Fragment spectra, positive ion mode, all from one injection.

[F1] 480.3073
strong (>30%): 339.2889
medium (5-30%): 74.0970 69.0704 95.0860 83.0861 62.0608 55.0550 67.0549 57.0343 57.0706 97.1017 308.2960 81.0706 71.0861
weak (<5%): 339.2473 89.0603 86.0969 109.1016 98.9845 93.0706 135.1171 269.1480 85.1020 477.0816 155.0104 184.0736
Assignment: Lipid: LPE 18:1 (C23H46NO7P, [M+H]+). Retention 215 s.

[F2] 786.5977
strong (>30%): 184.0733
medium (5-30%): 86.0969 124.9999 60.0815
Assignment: phosphatidylcholine; PC 36:2; C44H84NO8P; [M+H]+. Retention 215 s.

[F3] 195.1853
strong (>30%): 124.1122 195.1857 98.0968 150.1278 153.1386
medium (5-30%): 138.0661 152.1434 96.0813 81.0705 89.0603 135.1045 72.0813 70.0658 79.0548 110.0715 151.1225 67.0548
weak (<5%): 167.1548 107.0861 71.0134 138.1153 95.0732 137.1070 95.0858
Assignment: Fragment formulas: 153.1386 C9H17N2+, 150.1278 C10H16N+, 124.1122 C8H14N+, 98.0968 C6H12N+. The ion is C12H23N2+. Retention 217 s.

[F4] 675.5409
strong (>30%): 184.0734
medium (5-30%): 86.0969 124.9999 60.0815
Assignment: sphingomyelin; SM 32:1;O2; C37H75N2O6P; [M+H]+. Retention 217 s.

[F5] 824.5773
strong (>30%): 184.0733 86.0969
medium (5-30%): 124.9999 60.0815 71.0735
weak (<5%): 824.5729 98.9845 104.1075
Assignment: [M+H]+ of PC 38:5;O, C46H82NO9P. Retention 217 s.

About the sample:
Source: Golden Syrian hamster
Mass spectrometer: Q Exactive Plus
Preparation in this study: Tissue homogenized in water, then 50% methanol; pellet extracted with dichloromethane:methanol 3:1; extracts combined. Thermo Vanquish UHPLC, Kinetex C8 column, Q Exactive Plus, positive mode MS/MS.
Run details: material: spleen; health: infected with Leishmania donovani; method: C8 column, positive mode, Q Exactive Plus; treatment: no antibiotics
Dataset: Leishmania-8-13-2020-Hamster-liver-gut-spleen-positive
